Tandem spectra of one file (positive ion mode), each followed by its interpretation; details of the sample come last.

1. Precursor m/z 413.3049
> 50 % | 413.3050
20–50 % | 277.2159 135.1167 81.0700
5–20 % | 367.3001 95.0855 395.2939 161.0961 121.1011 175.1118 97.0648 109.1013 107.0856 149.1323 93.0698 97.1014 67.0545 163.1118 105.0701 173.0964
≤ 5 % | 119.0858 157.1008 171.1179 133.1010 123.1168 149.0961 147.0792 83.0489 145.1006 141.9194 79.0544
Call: The ion is C27H41O3+. Class: Steroids and steroid derivatives. Retention 7.3 min.
Fragment ions: 67.0545: C5H7+ | 79.0544: C6H7+ | 81.0700: C6H9+ | 83.0489: C5H7O+ | 93.0698: C7H9+ | 95.0855: C7H11+ | 97.0648: C6H9O+ | 97.1014: C7H13+ | 105.0701: C8H9+ | 107.0856: C8H11+ | 109.1013: C8H13+ | 119.0858: C9H11+ | 121.1011: C9H13+ | 123.1168: C9H15+ | 133.1010: C10H13+ | 135.1167: C10H15+ | 145.1006: C11H13+ | 149.0961: C10H13O+ | 149.1323: C11H17+ | 157.1008: C12H13+ | 161.0961: C11H13O+ | 163.1118: C11H15O+ | 173.0964: C12H13O+ | 175.1118: C12H15O+ | 277.2159: C18H29O2+ | 367.3001: C26H39O+ | 395.2939: C27H39O2+ | 413.3050: precursor

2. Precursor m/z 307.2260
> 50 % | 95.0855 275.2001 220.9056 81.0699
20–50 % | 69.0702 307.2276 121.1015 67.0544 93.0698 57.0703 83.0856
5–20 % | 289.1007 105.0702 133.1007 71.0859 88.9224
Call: The ion is C19H31O3+. Retention 7.4 min.
Fragment ions: 57.0703: C4H9+ | 67.0544: C5H7+ | 69.0702: C5H9+ | 71.0859: C5H11+ | 81.0699: C6H9+ | 83.0856: C6H11+ | 93.0698: C7H9+ | 95.0855: C7H11+ | 105.0702: C8H9+ | 121.1015: C9H13+ | 133.1007: C10H13+ | 275.2001: C18H27O2+ | 307.2276: precursor

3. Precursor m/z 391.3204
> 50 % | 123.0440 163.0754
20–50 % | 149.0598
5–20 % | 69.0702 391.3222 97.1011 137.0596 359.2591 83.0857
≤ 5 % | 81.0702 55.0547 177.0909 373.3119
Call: The ion is C25H43O3+. Retention 7.4 min.
Possible structures for C25H42O3 [M+H]+ (probability): 0.10 1-(3,5-dihydroxyphenyl)nonadecan-2-one, CCCCCCCCCCCCCCCCCC(=O)Cc1cc(O)cc(O)c1 | 0.03 OCCCCCCCCCCC=CCCCCCCCc1cc(O)cc(O)c1 (in silico) | 0.87 something else
Fragment ions: 69.0702: C5H9+ | 81.0702: C6H9+ | 83.0857: C6H11+ | 97.1011: C7H13+ | 123.0440: C7H7O2+ | 137.0596: C8H9O2+ | 149.0598: C9H9O2+ | 163.0754: C10H11O2+ | 391.3222: precursor

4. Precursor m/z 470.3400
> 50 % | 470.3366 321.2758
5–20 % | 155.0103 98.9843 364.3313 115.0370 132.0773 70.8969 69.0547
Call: Not annotated. Retention 7.4 min.

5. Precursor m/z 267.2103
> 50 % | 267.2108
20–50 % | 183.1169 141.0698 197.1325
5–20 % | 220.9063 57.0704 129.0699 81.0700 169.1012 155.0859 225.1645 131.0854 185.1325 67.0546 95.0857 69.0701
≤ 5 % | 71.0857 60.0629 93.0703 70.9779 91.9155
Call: The ion is C20H27+. Retention 7.4 min.
Fragment ions: 57.0704: C4H9+ | 67.0546: C5H7+ | 69.0701: C5H9+ | 71.0857: C5H11+ | 81.0700: C6H9+ | 93.0703: C7H9+ | 95.0857: C7H11+ | 129.0699: C10H9+ | 131.0854: C10H11+ | 141.0698: C11H9+ | 155.0859: C12H11+ | 169.1012: C13H13+ | 183.1169: C14H15+ | 185.1325: C14H17+ | 197.1325: C15H17+ | 225.1645: C17H21+ | 267.2108: precursor

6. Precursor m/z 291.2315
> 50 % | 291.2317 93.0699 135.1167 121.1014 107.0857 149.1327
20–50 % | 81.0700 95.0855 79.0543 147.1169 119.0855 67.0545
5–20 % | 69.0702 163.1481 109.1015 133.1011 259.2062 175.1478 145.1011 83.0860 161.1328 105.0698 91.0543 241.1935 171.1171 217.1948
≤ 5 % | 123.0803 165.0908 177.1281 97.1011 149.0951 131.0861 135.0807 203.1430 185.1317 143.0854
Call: The ion is C19H31O2+. Class: Fatty Acyls. Retention 7.5 min.
Fragment ions: 67.0545: C5H7+ | 69.0702: C5H9+ | 79.0543: C6H7+ | 81.0700: C6H9+ | 83.0860: C6H11+ | 91.0543: C7H7+ | 93.0699: C7H9+ | 95.0855: C7H11+ | 97.1011: C7H13+ | 105.0698: C8H9+ | 107.0857: C8H11+ | 109.1015: C8H13+ | 119.0855: C9H11+ | 121.1014: C9H13+ | 123.0803: C8H11O+ | 131.0861: C10H11+ | 133.1011: C10H13+ | 135.0807: C9H11O+ | 135.1167: C10H15+ | 143.0854: C11H11+ | 145.1011: C11H13+ | 147.1169: C11H15+ | 149.0951: C10H13O+ | 149.1327: C11H17+ | 161.1328: C12H17+ | 163.1481: C12H19+ | 165.0908: C10H13O2+ | 175.1478: C13H19+ | 177.1281: C12H17O+ | 203.1430: C14H19O+ | 217.1948: C16H25+ | 259.2062: C18H27O+ | 291.2317: precursor

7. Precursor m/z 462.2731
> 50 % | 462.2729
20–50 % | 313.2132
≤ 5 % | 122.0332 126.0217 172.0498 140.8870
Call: No annotation. Retention 7.5 min.

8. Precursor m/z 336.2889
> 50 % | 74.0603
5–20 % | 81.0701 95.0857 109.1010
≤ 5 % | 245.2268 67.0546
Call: C21H38NO2+; most likely C21H37NO2 as [M+H]+. No structure assigned. Retention 7.5 min.
Possible structures for C21H37NO2 [M+H]+ (probability): 0.09 CCCCCC=CCC=CCCCCCCCC(=O)NC1CC1O (in silico) | 0.06 CCCCCC=CCC=CCCCCCCCC(=O)NCC(C)=O (in silico) | 0.85 something else
Fragment ions: 67.0546: C5H7+ | 74.0603: C3H8NO+ | 81.0701: C6H9+ | 95.0857: C7H11+ | 109.1010: C8H13+ | 245.2268: C18H29+

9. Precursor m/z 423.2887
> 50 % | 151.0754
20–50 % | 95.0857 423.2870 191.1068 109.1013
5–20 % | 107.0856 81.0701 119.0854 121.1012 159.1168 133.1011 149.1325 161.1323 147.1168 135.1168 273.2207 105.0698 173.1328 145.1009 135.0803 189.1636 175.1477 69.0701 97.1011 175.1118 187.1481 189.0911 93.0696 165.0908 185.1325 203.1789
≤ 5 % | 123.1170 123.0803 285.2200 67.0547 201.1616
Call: The ion is C28H39O3+. Retention 7.5 min.
Fragment ions: 69.0701: C5H9+ | 81.0701: C6H9+ | 93.0696: C7H9+ | 95.0857: C7H11+ | 97.1011: C7H13+ | 105.0698: C8H9+ | 107.0856: C8H11+ | 109.1013: C8H13+ | 119.0854: C9H11+ | 121.1012: C9H13+ | 123.0803: C8H11O+ | 123.1170: C9H15+ | 133.1011: C10H13+ | 135.0803: C9H11O+ | 135.1168: C10H15+ | 145.1009: C11H13+ | 147.1168: C11H15+ | 149.1325: C11H17+ | 151.0754: C9H11O2+ | 159.1168: C12H15+ | 161.1323: C12H17+ | 165.0908: C10H13O2+ | 173.1328: C13H17+ | 175.1118: C12H15O+ | 175.1477: C13H19+ | 185.1325: C14H17+ | 187.1481: C14H19+ | 189.0911: C12H13O2+ | 189.1636: C14H21+ | 191.1068: C12H15O2+ | 203.1789: C15H23+ | 273.2207: C19H29O+ | 423.2870: precursor

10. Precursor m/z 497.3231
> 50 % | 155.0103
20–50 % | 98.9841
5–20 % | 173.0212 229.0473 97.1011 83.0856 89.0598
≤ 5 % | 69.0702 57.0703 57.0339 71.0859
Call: Lipid LPG O-18:1 (C24H49O8P, [M+H]+); chains and positions are not fixed. Retention 7.5 min.
Fragment ions: 69.0702: C5H9+ | 83.0856: C6H11+ | 89.0598: C4H9O2+ | 97.1011: C7H13+ | 98.9841: H4O4P+ | 155.0103: C3H8O5P+ | 173.0212: C3H10O6P+ | 229.0473: C6H14O7P+

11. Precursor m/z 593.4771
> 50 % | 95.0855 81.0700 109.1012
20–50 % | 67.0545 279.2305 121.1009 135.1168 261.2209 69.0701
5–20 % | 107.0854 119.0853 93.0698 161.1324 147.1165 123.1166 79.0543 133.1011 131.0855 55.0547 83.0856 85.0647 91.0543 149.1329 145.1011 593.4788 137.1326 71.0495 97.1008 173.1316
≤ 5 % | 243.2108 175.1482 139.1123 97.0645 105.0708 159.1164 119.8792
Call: The ion is C36H65O6+. Class: Fatty Acyls. Retention 7.5 min.
Fragment ions: 55.0547: C4H7+ | 67.0545: C5H7+ | 69.0701: C5H9+ | 71.0495: C4H7O+ | 79.0543: C6H7+ | 81.0700: C6H9+ | 83.0856: C6H11+ | 85.0647: C5H9O+ | 91.0543: C7H7+ | 93.0698: C7H9+ | 95.0855: C7H11+ | 97.1008: C7H13+ | 107.0854: C8H11+ | 109.1012: C8H13+ | 119.0853: C9H11+ | 121.1009: C9H13+ | 123.1166: C9H15+ | 131.0855: C10H11+ | 133.1011: C10H13+ | 135.1168: C10H15+ | 137.1326: C10H17+ | 139.1123: C9H15O+ | 145.1011: C11H13+ | 147.1165: C11H15+ | 149.1329: C11H17+ | 161.1324: C12H17+ | 173.1316: C13H17+ | 175.1482: C13H19+ | 243.2108: C18H27+ | 261.2209: C18H29O+ | 593.4788: precursor

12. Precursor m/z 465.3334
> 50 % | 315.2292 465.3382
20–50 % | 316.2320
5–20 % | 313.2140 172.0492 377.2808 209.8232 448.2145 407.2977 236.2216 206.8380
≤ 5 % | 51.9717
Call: No annotation. Retention 7.6 min.

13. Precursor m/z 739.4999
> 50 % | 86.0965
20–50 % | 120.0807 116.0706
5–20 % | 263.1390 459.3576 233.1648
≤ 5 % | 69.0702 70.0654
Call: C42H67N4O7+; most likely C42H66N4O7 as [M+H]+. No structure assigned. Class: Carboxylic acids and derivatives. Retention 7.6 min.
Possible structures for C42H66N4O7 [M+H]+ (probability): 0.18 CCCCCC=CCC=CCCCCCCCC(=O)NC(C(=O)NC(C(=O)NC(Cc1ccccc1)C(=O)N1CCCC1C(=O)O)C(C)CC)C(C)O (in silico) | 0.82 something else
Fragment ions: 69.0702: C5H9+ | 86.0965: C5H12N+ | 116.0706: C5H10NO2+ | 120.0807: C8H10N+ | 233.1648: C14H21N2O+ | 263.1390: C14H19N2O3+ | 459.3576: C28H47N2O3+

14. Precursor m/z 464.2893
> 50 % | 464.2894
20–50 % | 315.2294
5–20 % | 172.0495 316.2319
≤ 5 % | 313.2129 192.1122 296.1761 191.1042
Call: No annotation. Retention 7.6 min.

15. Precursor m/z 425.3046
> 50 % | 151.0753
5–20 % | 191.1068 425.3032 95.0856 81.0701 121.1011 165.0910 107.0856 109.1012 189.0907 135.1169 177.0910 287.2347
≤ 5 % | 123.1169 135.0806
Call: The ion is C28H41O3+. Retention 7.6 min.
Fragment ions: 81.0701: C6H9+ | 95.0856: C7H11+ | 107.0856: C8H11+ | 109.1012: C8H13+ | 121.1011: C9H13+ | 123.1169: C9H15+ | 135.0806: C9H11O+ | 135.1169: C10H15+ | 151.0753: C9H11O2+ | 165.0910: C10H13O2+ | 177.0910: C11H13O2+ | 189.0907: C12H13O2+ | 191.1068: C12H15O2+ | 425.3032: precursor

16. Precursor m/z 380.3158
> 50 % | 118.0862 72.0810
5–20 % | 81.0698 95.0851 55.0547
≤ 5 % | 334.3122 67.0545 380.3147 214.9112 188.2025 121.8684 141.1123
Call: C23H42NO3+; most likely C23H41NO3 as [M+H]+. No structure assigned. Class: Carboxylic acids and derivatives. Retention 7.7 min.
Fragment ions: 55.0547: C4H7+ | 72.0810: C4H10N+ | 81.0698: C6H9+ | 95.0851: C7H11+ | 118.0862: C5H12NO2+ | 380.3147: precursor

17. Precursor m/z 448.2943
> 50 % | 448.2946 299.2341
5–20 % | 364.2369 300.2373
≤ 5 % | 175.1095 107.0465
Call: Not annotated. Retention 7.7 min.

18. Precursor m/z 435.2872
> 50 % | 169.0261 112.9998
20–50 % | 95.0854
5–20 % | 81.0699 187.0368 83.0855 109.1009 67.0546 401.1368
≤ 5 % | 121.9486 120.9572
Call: C22H44O6P+; most likely C22H43O6P as [M+H]+. No structure assigned. Retention 7.7 min.
Possible structures for C22H43O6P [M+H]+ (probability): 0.15 CCCCCCCCC=CCCCCCCC=COCC(O)COP(=O)(O)OC (in silico) | 0.85 something else
Fragment ions: 67.0546: C5H7+ | 81.0699: C6H9+ | 83.0855: C6H11+ | 95.0854: C7H11+ | 109.1009: C8H13+ | 112.9998: CH6O4P+ | 169.0261: C4H10O5P+ | 187.0368: C4H12O6P+

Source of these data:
Organism: Homo sapiens
MS platform: Q Exactive
Preparation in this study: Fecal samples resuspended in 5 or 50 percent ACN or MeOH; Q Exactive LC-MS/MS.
Material: feces
Extract: 50% methanol
Title: Fecal characterization test dataset
